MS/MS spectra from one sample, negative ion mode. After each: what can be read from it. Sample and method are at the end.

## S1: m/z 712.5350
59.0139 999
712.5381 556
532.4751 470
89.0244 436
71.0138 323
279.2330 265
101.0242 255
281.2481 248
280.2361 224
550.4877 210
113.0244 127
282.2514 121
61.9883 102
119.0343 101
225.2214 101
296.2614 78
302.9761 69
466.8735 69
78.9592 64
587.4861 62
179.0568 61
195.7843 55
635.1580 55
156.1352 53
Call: Ion formula C40H74NO9-; adduct and structure open. Likely class: Sphingolipids. (p = 0.96). Collision energy 27.5.

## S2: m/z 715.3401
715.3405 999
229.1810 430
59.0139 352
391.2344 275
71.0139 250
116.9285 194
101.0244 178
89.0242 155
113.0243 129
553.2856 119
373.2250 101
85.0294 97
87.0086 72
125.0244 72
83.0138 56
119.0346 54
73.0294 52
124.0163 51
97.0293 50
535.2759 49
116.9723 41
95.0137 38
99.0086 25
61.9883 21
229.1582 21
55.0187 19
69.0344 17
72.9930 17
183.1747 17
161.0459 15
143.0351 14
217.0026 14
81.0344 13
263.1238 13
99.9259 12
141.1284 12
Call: C31H55O18-; most likely C31H56O18 as [M-H]-. No structure assigned. (p = 0.95). Collision energy 27.5.

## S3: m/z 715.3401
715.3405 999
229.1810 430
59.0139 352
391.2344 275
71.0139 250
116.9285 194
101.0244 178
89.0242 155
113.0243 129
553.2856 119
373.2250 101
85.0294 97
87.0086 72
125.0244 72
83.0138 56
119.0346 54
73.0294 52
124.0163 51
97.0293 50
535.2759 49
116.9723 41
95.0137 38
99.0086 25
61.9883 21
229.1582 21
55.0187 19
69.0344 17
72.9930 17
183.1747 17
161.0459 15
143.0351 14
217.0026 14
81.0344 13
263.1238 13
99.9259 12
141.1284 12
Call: Main product ions: 391.2344 C19H35O8-, 229.1810 C13H25O3-, 71.0139 C3H3O2-, 59.0139 C2H3O2-. C31H55O18-; most likely C31H56O18 as [M-H]-. No structure assigned. (p = 0.95). Collision energy 27.5.

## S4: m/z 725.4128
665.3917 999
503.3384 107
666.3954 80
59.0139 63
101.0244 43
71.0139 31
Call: Peaks explained: 665.3917 C36H57O11-, 503.3384 C30H47O6-. C38H61O13-; most likely C36H58O11 as [M+CH3COO]-. No structure assigned. (p = 0.92). Collision energy 27.5.

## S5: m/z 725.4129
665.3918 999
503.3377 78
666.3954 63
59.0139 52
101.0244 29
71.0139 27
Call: Fragment formulas: 665.3918 C36H57O11-, 503.3377 C30H47O6-. C38H61O13-; most likely C36H58O11 as [M+CH3COO]-. No structure assigned. (p = 0.92). Collision energy 27.5.

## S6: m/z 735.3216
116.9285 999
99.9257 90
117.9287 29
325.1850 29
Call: Unknown. Collision energy 27.5.

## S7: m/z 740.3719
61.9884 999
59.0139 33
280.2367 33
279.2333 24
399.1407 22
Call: Formula only (level 4): ion C41H48F2N7O4-; adduct uncertain. Collision energy 27.5.

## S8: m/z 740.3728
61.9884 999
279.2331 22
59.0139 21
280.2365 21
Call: The ion is best explained as C41H48F2N7O4-. Collision energy 27.5.

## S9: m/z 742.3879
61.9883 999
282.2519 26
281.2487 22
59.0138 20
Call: No annotation. Collision energy 27.5.

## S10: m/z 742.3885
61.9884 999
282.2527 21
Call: The ion is best explained as C41H50F2N7O4-. Collision energy 27.5.

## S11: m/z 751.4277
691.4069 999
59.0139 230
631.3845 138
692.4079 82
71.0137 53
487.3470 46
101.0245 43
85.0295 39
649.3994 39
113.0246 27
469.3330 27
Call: Ion formula C40H63O13-; adduct and structure open. (p = 0.99). Collision energy 27.5.

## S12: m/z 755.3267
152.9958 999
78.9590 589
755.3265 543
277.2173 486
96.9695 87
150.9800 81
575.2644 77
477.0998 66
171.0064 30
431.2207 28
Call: No confident match or formula. Collision energy 27.5.

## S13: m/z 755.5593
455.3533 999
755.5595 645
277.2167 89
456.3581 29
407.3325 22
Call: Unknown. Collision energy 27.5.

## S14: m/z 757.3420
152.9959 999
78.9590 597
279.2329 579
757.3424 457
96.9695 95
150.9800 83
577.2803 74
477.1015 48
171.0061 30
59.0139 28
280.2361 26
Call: Main product ions: 152.9959 C3H6O5P-, 78.9590 O3P-. C33H58O17P-; most likely C33H59O17P as [M-H]-. No structure assigned. Likely class: Glycerophospholipids. (p = 0.97). Collision energy 27.5.
Structure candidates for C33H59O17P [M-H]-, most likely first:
- 0.48 LPIM1(18:2(9Z,12Z)/0:0), CCCCCC=CCC=CCCCCCCCC(=O)OCC(O)COP(=O)(O)OC1C(O)C(O)C(O)C(O)C1OC1OC(CO)C(O)C(O)C1O
- 0.52 other

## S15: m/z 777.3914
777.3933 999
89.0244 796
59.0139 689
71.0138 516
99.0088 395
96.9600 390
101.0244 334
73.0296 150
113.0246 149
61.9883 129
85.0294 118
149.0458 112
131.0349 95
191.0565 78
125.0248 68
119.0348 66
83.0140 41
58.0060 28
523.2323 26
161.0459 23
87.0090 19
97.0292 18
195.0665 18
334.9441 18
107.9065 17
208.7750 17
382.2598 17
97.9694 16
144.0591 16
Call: Fragment formulas: 89.0244 C3H5O3-, 71.0138 C3H3O2-, 59.0139 C2H3O2-. Precursor ion composition C37H61O17-; no structure assigned. Collision energy 27.5.

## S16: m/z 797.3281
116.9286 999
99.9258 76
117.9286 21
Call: Unknown. Collision energy 27.5.

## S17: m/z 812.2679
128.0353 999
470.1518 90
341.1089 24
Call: Unknown. Collision energy 27.5.

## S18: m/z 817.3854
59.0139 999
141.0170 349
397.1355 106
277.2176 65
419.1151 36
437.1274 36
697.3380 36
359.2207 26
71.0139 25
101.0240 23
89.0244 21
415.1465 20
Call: No annotation. Collision energy 27.5.

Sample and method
Organism listed for the study: Manihot esculenta
Mass spectrometer: Q Exactive
Data set: Reference metabolome of Manihot esculenta, several tissues, redundant spectra removed
